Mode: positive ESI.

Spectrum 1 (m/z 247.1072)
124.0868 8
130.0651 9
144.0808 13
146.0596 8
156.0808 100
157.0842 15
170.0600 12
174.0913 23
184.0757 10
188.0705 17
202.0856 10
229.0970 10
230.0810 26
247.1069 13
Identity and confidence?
Fragment formulas: 230.0810 C13H12NO3+, 188.0705 C11H10NO2+, 174.0913 C11H12NO+, 156.0808 C11H10N+. Likely formula C13H14N2O3 ([M+H]+, ion C13H15N2O3+). Eluted at 1.5 min.
Candidates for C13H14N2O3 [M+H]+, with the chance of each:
O=C(O)C1Cc2c([nH]c3ccccc23)C(CO)N1 0.43
2-amino-5-(1H-indol-3-yl)-4-oxopentanoic acid, NC(CC(=O)Cc1c[nH]c2ccccc12)C(=O)O 0.04
none of these 0.53

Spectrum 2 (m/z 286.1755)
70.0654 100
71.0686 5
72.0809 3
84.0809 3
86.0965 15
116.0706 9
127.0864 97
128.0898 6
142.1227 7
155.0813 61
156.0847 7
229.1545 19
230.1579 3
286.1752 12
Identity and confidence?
Fragment formulas: 127.0864 C6H11N2O+, 70.0654 C4H8N+. Level 3: related to the [M+H]+ ion of diprotin A, CCC(C)C(N)C(=O)N1CCCC1C(=O)NC(C(=O)O)C(C)CC, with -C4H8 (-56.0626 Da). Likely C13H23N3O4, observed as [M+H]+. The link is tentative. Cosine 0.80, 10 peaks. Eluted at 1.5 min.

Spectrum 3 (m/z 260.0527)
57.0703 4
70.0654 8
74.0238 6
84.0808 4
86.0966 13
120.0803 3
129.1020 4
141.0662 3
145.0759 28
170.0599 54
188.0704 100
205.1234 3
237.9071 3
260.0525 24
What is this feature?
Likely formula C11H11NO5 ([M+Na]+, ion C11H11NNaO5+). This ion alone may not settle the call. Eluted at 1.5 min.

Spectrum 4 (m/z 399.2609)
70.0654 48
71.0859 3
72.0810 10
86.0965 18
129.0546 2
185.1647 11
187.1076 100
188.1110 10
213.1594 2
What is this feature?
Fragment formulas: 187.1076 C8H15N2O3+, 185.1647 C10H21N2O+, 86.0965 C5H12N+, 72.0810 C4H10N+, 70.0654 C4H8N+. Likely formula C19H34N4O5 ([M+H]+, ion C19H35N4O5+). Likely class: Polypeptides. Eluted at 1.6 min.
Candidates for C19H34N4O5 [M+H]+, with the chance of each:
CC(C)CC(N)C(=O)NC(C(=O)N1CCCC1C(=O)NC(C)C(=O)O)C(C)C (in silico) 0.06
CCC(C)C(N)C(=O)NC(C(=O)N1CCCC1C(=O)NC(C)C(=O)O)C(C)C (in silico) 0.04
CCC(C)C(NC(=O)C(N)C(C)C)C(=O)N1CCCC1C(=O)NC(C)C(=O)O (in silico) 0.04
none of these 0.86

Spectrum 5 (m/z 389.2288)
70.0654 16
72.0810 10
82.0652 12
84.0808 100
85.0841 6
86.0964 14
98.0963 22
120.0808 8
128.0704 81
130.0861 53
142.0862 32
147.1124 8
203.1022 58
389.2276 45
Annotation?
Fragments: 203.1022 C8H15N2O4+, 128.0704 C6H10NO2+, 84.0808 C5H10N+. Likely formula C18H32N2O7 ([M+H]+, ion C18H33N2O7+). Likely class: Carboxylic acids and derivatives. Eluted at 1.7 min.

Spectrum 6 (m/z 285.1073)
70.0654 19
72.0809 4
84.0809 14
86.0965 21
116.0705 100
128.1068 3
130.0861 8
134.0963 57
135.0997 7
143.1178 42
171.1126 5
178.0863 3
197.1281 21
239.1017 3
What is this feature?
Fragment formulas: 134.0963 C9H12N+, 116.0705 C5H10NO2+. Best formula C12H16N2O6 as [M+H]+; not identified further. Eluted at 1.7 min.

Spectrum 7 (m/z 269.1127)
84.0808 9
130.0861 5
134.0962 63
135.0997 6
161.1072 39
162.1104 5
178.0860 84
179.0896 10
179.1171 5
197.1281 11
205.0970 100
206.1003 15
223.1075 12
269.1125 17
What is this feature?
Fragments: 205.0970 C11H13N2O2+, 178.0860 C10H12NO2+, 161.1072 C10H13N2+, 134.0962 C9H12N+. Likely formula C12H16N2O5 ([M+H]+, ion C12H17N2O5+). Likely class: Carboxylic acids and derivatives. Eluted at 1.7 min.
Candidates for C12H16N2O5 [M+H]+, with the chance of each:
NC(CCCCn1c(C=O)ccc1C(=O)O)C(=O)O (in silico) 0.18
none of these 0.82

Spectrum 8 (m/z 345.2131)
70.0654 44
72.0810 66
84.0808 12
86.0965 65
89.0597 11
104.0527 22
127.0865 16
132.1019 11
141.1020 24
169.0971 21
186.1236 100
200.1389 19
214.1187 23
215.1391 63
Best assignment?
Main product ions: 215.1391 C10H19N2O3+, 186.1236 C8H16N3O2+, 86.0965 C5H12N+, 72.0810 C4H10N+. Likely formula C15H28N4O5 ([M+H]+, ion C15H29N4O5+). Eluted at 1.7 min.

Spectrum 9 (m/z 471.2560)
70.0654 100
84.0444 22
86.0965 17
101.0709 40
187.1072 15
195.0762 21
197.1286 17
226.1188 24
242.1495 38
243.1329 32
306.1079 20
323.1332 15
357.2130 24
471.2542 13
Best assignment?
Main product ions: 101.0709 C4H9N2O+, 70.0654 C4H8N+. Likely formula C20H34N6O7 ([M+H]+, ion C20H35N6O7+). Eluted at 1.7 min.
Candidates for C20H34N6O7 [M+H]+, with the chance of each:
CC(C)CC(NC(=O)C(CCC(N)=O)NC(=O)C1CCCN1C(=O)C(N)CC(N)=O)C(=O)O (in silico) 0.09
CCC(C)C(NC(=O)C(CCC(N)=O)NC(=O)C1CCCN1C(=O)C(N)CC(N)=O)C(=O)O (in silico) 0.04
none of these 0.87

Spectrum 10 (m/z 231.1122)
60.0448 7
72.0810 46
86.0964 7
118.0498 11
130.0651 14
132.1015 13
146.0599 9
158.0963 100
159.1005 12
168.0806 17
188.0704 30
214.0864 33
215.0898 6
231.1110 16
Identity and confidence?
Fragment formulas: 214.0864 C13H12NO2+, 158.0963 C11H12N+. Formula C13H14N2O2, ion [M+H]+. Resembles Tetrahydroharman-3-carboxylic acid (CC1NC(C(=O)O)Cc2c1[nH]c1ccccc21) but not peak for peak; possibly an isomer. Compound class: Alkaloids and derivatives / Harmala alkaloids. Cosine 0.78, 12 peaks. Eluted at 1.7 min.

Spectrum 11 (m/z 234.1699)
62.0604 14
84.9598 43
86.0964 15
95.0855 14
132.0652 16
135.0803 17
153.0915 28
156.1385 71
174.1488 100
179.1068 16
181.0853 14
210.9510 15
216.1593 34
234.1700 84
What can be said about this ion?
Main product ions: 174.1488 C9H20NO2+, 156.1385 C9H18NO+. Likely formula C11H23NO4 ([M+H]+, ion C11H24NO4+). Eluted at 1.8 min.
Candidates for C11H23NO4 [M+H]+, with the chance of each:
CCCCCC(O)C(CC(=O)O)NCCO (in silico) 0.11
none of these 0.89

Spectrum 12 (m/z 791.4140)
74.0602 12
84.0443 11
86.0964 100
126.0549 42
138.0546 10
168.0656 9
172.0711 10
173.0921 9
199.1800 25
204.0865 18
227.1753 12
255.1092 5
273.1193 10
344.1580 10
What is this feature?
Fragments: 199.1800 C11H23N2O+, 126.0549 C6H8NO2+, 86.0964 C5H12N+, 74.0602 C3H8NO+. Composition C33H59N8O14+; not identified further. Eluted at 1.8 min.

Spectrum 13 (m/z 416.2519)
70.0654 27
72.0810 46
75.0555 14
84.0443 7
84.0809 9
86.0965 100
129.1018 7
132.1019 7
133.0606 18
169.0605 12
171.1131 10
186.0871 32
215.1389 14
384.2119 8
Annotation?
Main product ions: 186.0871 C7H12N3O3+, 86.0965 C5H12N+, 72.0810 C4H10N+, 70.0654 C4H8N+. Likely formula C18H33N5O6 ([M+H]+, ion C18H34N5O6+). Eluted at 1.8 min.

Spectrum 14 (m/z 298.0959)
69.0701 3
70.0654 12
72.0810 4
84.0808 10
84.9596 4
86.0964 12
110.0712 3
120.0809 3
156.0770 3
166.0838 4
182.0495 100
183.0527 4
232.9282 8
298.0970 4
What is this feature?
Peaks explained: 182.0495 C6H8N5S+, 86.0964 C5H12N+, 70.0654 C4H8N+. Likely formula C11H15N5O3S ([M+H]+, ion C11H16N5O3S+). Likely class: Purine nucleosides. Eluted at 1.8 min.

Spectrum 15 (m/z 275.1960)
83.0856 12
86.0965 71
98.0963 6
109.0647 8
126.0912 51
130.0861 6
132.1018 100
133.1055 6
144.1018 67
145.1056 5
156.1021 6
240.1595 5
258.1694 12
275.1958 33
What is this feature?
Assigned ions: 144.1018 C7H14NO2+, 132.1018 C6H14NO2+, 126.0912 C7H12NO+, 86.0965 C5H12N+. Likely formula C13H26N2O4 ([M+H]+, ion C13H27N2O4+). Likely class: Carboxylic acids and derivatives. Eluted at 1.8 min.

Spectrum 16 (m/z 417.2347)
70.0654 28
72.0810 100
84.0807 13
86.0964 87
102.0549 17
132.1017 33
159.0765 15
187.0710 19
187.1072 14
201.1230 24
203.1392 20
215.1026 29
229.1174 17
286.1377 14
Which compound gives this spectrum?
Fragment formulas: 215.1026 C9H15N2O4+, 201.1230 C9H17N2O3+, 132.1017 C6H14NO2+, 86.0964 C5H12N+, 72.0810 C4H10N+, 70.0654 C4H8N+. Likely formula C18H32N4O7 ([M+H]+, ion C18H33N4O7+). Eluted at 1.8 min.

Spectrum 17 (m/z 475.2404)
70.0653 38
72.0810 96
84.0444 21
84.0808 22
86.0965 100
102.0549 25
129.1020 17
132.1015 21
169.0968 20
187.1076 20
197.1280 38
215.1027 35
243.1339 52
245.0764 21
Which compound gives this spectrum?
Assigned ions: 243.1339 C11H19N2O4+, 86.0965 C5H12N+, 72.0810 C4H10N+. Likely formula C20H34N4O9 ([M+H]+, ion C20H35N4O9+). Likely class: Polypeptides. Eluted at 1.9 min.

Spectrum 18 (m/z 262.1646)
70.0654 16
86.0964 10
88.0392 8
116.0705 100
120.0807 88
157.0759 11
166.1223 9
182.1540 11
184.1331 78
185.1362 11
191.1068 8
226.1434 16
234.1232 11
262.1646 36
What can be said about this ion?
Assigned ions: 226.1434 C12H20NO3+, 184.1331 C10H18NO2+, 182.1540 C11H20NO+, 120.0807 C8H10N+, 116.0705 C5H10NO2+, 70.0654 C4H8N+. Likely formula C12H23NO5 ([M+H]+, ion C12H24NO5+). Eluted at 1.9 min.

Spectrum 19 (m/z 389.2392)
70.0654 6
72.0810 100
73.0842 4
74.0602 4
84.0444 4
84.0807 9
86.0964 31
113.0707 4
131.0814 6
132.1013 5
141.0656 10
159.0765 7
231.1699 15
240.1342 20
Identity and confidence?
Likely formula C17H32N4O6 ([M+H]+, ion C17H33N4O6+). Eluted at 1.9 min.

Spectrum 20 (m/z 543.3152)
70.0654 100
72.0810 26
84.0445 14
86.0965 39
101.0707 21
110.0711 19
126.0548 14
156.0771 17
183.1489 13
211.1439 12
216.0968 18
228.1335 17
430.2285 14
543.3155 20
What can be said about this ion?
Peaks explained: 86.0965 C5H12N+, 72.0810 C4H10N+, 70.0654 C4H8N+. Likely formula C24H42N6O8 ([M+H]+, ion C24H43N6O8+). Likely class: Polypeptides. Eluted at 1.9 min.

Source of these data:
Species: Mus musculus
Mass spectrometer: Q Exactive
Preparation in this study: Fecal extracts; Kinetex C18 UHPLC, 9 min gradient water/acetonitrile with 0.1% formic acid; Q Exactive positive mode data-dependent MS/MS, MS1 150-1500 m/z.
Strain: C57BL/6N
Method: C18 UHPLC, Q Exactive, positive mode
Material: feces
Data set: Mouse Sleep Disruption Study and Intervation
Keywords: Sleep Disruption
